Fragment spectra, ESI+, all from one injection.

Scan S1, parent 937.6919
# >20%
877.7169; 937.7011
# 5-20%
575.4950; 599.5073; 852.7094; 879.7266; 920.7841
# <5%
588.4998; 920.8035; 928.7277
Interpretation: Not annotated. Elutes at 615 s.

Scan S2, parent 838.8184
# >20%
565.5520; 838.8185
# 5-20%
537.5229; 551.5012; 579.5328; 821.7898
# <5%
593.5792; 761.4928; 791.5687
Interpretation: Best ion formula, uncertain: C53H108NO5+. Elutes at 675 s.
Peak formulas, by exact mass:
m/z 537.5229 C35H69O3+
m/z 565.5520 C37H73O3+
m/z 821.7898 C53H105O5+ (NH3 lost)
m/z 838.8185 C53H108NO5+ (precursor)

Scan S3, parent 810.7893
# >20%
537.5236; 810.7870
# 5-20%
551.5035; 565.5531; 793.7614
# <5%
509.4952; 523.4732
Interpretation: Best ion formula, uncertain: C51H104NO5+. Elutes at 659 s.
Peak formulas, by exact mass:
m/z 537.5236 C35H69O3+
m/z 565.5531 C37H73O3+
m/z 793.7614 C51H101O5+ (NH3 lost)
m/z 810.7870 C51H104NO5+ (precursor)

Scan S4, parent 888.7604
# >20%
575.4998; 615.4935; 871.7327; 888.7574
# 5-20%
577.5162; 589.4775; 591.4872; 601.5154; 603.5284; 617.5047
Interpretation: Ion formula C55H102NO7+; adduct and structure open. Likely class: Glycerolipids. Estimated probability 1.00. Elutes at 574 s.
Peak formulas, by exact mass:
m/z 575.4998 C37H67O4+
m/z 577.5162 C37H69O4+
m/z 591.4872 C36H65NO5+•
m/z 601.5154 C39H69O4+
m/z 615.4935 C39H67O5+
m/z 617.5047 C38H67NO5+•
m/z 871.7327 C55H99O7+ (NH3 lost)
m/z 888.7574 C55H102NO7+ (precursor)

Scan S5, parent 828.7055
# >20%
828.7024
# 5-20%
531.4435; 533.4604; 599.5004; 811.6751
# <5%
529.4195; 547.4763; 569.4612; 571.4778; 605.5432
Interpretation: Ion formula C52H94NO6+; adduct and structure open. Likely class: Glycerolipids. Estimated probability 0.95. Elutes at 581 s.
Peak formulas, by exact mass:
m/z 531.4435 C34H59O4+
m/z 599.5004 C39H67O4+
m/z 811.6751 C52H91O6+ (NH3 lost)
m/z 828.7024 C52H94NO6+ (precursor)

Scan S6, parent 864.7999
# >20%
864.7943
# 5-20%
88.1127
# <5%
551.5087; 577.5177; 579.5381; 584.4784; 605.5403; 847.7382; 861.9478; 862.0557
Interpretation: Ion formula C54H106NO6+; adduct and structure open. Likely class: Glycerolipids. Estimated probability 0.98. Elutes at 609 s.
Peak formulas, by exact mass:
m/z 577.5177 C37H69O4+
m/z 579.5381 C37H71O4+
m/z 864.7943 C54H106NO6+ (precursor)

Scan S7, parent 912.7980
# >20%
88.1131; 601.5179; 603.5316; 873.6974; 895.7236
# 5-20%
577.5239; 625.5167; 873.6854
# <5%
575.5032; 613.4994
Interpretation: Ion formula C58H106NO6+; adduct and structure open. Likely class: Glycerolipids. Estimated probability 0.98. Elutes at 592 s.
Peak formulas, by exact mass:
m/z 575.5032 C37H67O4+
m/z 577.5239 C40H67NO+•
m/z 601.5179 C39H69O4+
m/z 603.5316 C39H71O4+
m/z 625.5167 C41H69O4+

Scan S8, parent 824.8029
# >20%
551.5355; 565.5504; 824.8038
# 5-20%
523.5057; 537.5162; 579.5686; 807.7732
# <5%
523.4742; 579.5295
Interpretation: Best ion formula, uncertain: C52H106NO5+. Elutes at 665 s.
Peak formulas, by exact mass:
m/z 523.5057 C34H67O3+
m/z 551.5355 C36H71O3+
m/z 579.5686 C38H75O3+
m/z 807.7732 C52H103O5+ (NH3 lost)
m/z 824.8038 C52H106NO5+ (precursor)

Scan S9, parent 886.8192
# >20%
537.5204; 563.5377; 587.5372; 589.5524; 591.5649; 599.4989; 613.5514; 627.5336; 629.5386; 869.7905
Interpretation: Ion formula C57H108NO5+; adduct and structure open. Likely class: Glycerolipids. Estimated probability 0.99. Elutes at 652 s.
Peak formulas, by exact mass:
m/z 537.5204 C35H69O3+
m/z 563.5377 C37H71O3+
m/z 587.5372 C39H71O3+
m/z 589.5524 C39H73O3+
m/z 613.5514 C41H73O3+
m/z 629.5386 C40H71NO4+•
m/z 869.7905 C57H105O5+ (NH3 lost)

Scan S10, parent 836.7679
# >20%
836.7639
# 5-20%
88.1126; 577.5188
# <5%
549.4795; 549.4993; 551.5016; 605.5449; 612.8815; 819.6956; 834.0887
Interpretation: Ion formula C52H102NO6+; adduct and structure open. Likely class: Glycerolipids. Estimated probability 0.99. Elutes at 591 s.
Peak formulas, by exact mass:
m/z 551.5016 C35H67O4+
m/z 577.5188 C37H69O4+
m/z 836.7639 C52H102NO6+ (precursor)

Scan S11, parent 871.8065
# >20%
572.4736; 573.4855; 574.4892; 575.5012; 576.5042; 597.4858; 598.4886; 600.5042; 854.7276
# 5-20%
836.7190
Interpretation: Not annotated. Elutes at 606 s.

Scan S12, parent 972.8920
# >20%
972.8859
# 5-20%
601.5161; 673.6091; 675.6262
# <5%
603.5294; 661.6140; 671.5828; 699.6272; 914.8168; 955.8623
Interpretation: [M+NH4]+ of TG 59:3, C62H114O6 (rule-based lipid annotation). Elutes at 678 s.
Peak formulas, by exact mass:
m/z 601.5161 C39H69O4+
m/z 661.6140 C43H81O4+
m/z 673.6091 C44H81O4+
m/z 675.6262 C44H83O4+
m/z 699.6272 C46H83O4+
m/z 914.8168 C58H108NO6+ (C4H10 lost)
m/z 955.8623 C62H115O6+ (NH3 lost)
m/z 972.8859 C62H118NO6+ (precursor)

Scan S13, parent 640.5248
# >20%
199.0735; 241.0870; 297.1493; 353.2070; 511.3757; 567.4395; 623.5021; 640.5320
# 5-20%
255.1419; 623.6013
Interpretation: Likely formula C41H66O4 ([M+NH4]+, ion C41H70NO4+). Estimated probability 0.96. Elutes at 580 s.
Peak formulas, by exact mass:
m/z 241.0870 C15H13O3+
m/z 297.1493 C19H21O3+
m/z 511.3757 C33H51O4+ (C8H19N lost)
m/z 567.4395 C37H59O4+ (C4H11N lost)
m/z 623.5021 C41H67O4+ (NH3 lost)
m/z 640.5320 C41H70NO4+ (precursor)

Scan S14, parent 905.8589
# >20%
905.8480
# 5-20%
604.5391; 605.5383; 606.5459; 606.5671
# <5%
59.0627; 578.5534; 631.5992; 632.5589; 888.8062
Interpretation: Ion formula C57H113N2O5+; adduct and structure open. Another ion of the same compound would help confirm this. Estimated probability 0.93. Elutes at 676 s.
Peak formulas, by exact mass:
m/z 578.5534 C37H72NO3+
m/z 604.5391 C39H72O4+•
m/z 605.5383 C38H71NO4+•
m/z 606.5459 C38H72NO4+

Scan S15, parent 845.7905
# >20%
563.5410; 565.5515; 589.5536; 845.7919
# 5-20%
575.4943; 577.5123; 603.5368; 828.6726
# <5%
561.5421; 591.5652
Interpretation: Best ion formula, uncertain: C55H105O5+. Elutes at 662 s.
Peak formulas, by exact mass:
m/z 563.5410 C37H71O3+
m/z 565.5515 C37H73O3+
m/z 589.5536 C39H73O3+
m/z 603.5368 C39H71O4+
m/z 845.7919 C55H105O5+ (precursor)

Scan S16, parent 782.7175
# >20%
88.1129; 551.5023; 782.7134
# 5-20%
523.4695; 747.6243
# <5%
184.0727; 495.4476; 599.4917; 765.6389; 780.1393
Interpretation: Ion formula C48H96NO6+; adduct and structure open. Likely class: Glycerolipids. Estimated probability 0.99. Elutes at 571 s.
Peak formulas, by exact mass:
m/z 523.4695 C33H63O4+
m/z 551.5023 C35H67O4+
m/z 782.7134 C48H96NO6+ (precursor)

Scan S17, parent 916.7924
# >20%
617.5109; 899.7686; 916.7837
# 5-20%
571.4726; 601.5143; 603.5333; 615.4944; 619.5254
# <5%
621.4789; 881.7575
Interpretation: Tentative: TG 54:4;O (C57H102O7, [M+NH4]+). Only the total of carbons and double bonds is known. (triacylglycerol). Elutes at 582 s.
Peak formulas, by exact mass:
m/z 601.5143 C39H69O4+
m/z 603.5333 C39H71O4+
m/z 617.5109 C39H69O5+
m/z 619.5254 C39H71O5+
m/z 899.7686 C57H103O7+ (NH3 lost)

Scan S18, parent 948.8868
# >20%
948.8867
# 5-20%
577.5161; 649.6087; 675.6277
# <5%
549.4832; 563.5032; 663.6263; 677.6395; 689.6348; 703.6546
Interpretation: [M+NH4]+ of TG 57:1, C60H114O6 (rule-based lipid annotation). Elutes at 690 s.
Peak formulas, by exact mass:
m/z 549.4832 C35H65O4+
m/z 563.5032 C36H67O4+
m/z 577.5161 C37H69O4+
m/z 649.6087 C42H81O4+
m/z 663.6263 C43H83O4+
m/z 675.6277 C44H83O4+
m/z 677.6395 C44H85O4+
m/z 689.6348 C44H83NO4+•
m/z 703.6546 C46H87O4+
m/z 948.8867 C60H118NO6+ (precursor)

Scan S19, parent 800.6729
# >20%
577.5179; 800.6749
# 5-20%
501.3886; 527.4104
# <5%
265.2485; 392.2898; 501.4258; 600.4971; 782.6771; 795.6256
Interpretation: Ion formula C48H91NNaO6+; adduct and structure open. Another ion of the same compound would help confirm this. Estimated probability 0.94. Elutes at 580 s.
Peak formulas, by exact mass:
m/z 501.3886 C30H54NaO4+
m/z 600.4971 C36H67NNaO4+
m/z 800.6749 C48H91NNaO6+ (precursor)

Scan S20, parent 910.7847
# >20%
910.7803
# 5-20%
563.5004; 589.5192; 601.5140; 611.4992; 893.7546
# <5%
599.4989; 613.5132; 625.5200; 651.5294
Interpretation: Ion formula C58H104NO6+; adduct and structure open. Likely class: Glycerolipids. Estimated probability 0.99. Elutes at 616 s.
Peak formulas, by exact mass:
m/z 563.5004 C36H67O4+
m/z 589.5192 C38H69O4+
m/z 599.4989 C39H67O4+
m/z 601.5140 C39H69O4+
m/z 611.4992 C40H67O4+
m/z 625.5200 C41H69O4+
m/z 651.5294 C43H71O4+
m/z 893.7546 C58H101O6+ (NH3 lost)
m/z 910.7803 C58H104NO6+ (precursor)

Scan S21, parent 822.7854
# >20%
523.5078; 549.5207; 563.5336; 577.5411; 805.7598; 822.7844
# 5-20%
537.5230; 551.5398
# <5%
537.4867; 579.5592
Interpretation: Ion formula C52H104NO5+; adduct and structure open. Likely class: Glycerolipids. Estimated probability 0.97. Elutes at 651 s.
Peak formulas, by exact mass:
m/z 523.5078 C34H67O3+
m/z 537.5230 C35H69O3+
m/z 549.5207 C36H69O3+
m/z 551.5398 C36H71O3+
m/z 805.7598 C52H101O5+ (NH3 lost)
m/z 822.7844 C52H104NO5+ (precursor)

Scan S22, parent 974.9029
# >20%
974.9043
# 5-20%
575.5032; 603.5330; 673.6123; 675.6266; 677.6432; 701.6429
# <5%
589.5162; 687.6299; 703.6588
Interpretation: triacylglycerol; TG 59:2; C62H116O6; [M+NH4]+. Elutes at 691 s.
Peak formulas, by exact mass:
m/z 575.5032 C37H67O4+
m/z 589.5162 C38H69O4+
m/z 603.5330 C39H71O4+
m/z 673.6123 C44H81O4+
m/z 675.6266 C44H83O4+
m/z 677.6432 C44H85O4+
m/z 687.6299 C45H83O4+
m/z 701.6429 C46H85O4+
m/z 703.6588 C46H87O4+
m/z 974.9043 C62H120NO6+ (precursor)

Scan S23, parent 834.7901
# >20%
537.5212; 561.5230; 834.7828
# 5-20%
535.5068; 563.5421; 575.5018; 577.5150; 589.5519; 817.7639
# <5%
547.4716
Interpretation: Tentative: TG O-50:2 (C53H100O5, [M+NH4]+). Only the total of carbons and double bonds is known. Belongs to ether triacylglycerol. Elutes at 649 s.
Peak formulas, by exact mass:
m/z 535.5068 C35H67O3+
m/z 537.5212 C35H69O3+
m/z 561.5230 C37H69O3+
m/z 563.5421 C37H71O3+
m/z 834.7828 C53H104NO5+ (precursor)

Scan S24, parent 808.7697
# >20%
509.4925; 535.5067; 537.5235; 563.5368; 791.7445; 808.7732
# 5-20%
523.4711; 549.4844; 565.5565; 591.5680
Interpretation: Likely formula C51H98O5 ([M+NH4]+, ion C51H102NO5+). Likely class: Glycerolipids. Estimated probability 1.00. Elutes at 646 s.
Peak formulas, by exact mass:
m/z 509.4925 C33H65O3+
m/z 523.4711 C33H63O4+
m/z 535.5067 C35H67O3+
m/z 537.5235 C35H69O3+
m/z 563.5368 C37H71O3+
m/z 565.5565 C37H73O3+
m/z 591.5680 C39H75O3+
m/z 791.7445 C51H99O5+ (NH3 lost)
m/z 808.7732 C51H102NO5+ (precursor)

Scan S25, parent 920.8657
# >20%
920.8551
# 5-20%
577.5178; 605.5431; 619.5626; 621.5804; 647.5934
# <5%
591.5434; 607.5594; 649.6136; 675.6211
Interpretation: triacylglycerol; TG 55:1; C58H110O6; [M+NH4]+. Sum composition; the individual chains are not resolved. Elutes at 672 s.
Peak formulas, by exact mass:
m/z 577.5178 C37H69O4+
m/z 619.5626 C40H75O4+
m/z 621.5804 C40H77O4+
m/z 647.5934 C42H79O4+
m/z 649.6136 C42H81O4+
m/z 920.8551 C58H114NO6+ (precursor)

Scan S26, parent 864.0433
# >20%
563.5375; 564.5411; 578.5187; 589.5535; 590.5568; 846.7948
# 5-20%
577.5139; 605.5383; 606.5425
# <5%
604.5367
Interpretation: Unassigned. Elutes at 657 s.

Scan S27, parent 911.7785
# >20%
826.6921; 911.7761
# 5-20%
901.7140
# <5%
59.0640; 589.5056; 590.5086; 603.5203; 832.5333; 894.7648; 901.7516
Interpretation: Ion formula C57H103N2O6+; adduct and structure open. Another ion of the same compound would help confirm this. Estimated probability 0.98. Elutes at 607 s.
Peak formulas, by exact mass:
m/z 826.6921 C52H92NO6+ (C5H11N lost)
m/z 911.7761 C57H103N2O6+ (precursor)

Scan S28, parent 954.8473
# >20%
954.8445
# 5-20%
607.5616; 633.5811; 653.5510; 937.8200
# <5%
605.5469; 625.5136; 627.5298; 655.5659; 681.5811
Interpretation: Level 3: TG 58:5 | C61H108O6 | [M+NH4]+. Only the total of carbons and double bonds is known. Elutes at 650 s.
Peak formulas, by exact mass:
m/z 605.5469 C39H73O4+
m/z 607.5616 C39H75O4+
m/z 627.5298 C41H71O4+
m/z 633.5811 C41H77O4+
m/z 653.5510 C43H73O4+
m/z 655.5659 C43H75O4+
m/z 681.5811 C45H77O4+
m/z 937.8200 C61H109O6+ (NH3 lost)
m/z 954.8445 C61H112NO6+ (precursor)

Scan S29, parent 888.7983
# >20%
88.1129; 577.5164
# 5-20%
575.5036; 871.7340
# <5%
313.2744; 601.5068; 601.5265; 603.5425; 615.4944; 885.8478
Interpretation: Ion formula C56H106NO6+; adduct and structure open. Estimated probability 0.91. Elutes at 599 s.
Peak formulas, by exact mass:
m/z 575.5036 C37H67O4+
m/z 577.5164 C37H69O4+

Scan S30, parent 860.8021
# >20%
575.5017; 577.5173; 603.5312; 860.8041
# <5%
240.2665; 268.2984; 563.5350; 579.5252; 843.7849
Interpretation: Likely formula C55H102O5 ([M+NH4]+, ion C55H106NO5+). Likely class: Glycerolipids. Estimated probability 0.97. Elutes at 659 s.
Peak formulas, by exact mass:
m/z 575.5017 C37H67O4+
m/z 577.5173 C37H69O4+
m/z 603.5312 C39H71O4+
m/z 860.8041 C55H106NO5+ (precursor)

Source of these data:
Source given for the study: Homo sapiens
Study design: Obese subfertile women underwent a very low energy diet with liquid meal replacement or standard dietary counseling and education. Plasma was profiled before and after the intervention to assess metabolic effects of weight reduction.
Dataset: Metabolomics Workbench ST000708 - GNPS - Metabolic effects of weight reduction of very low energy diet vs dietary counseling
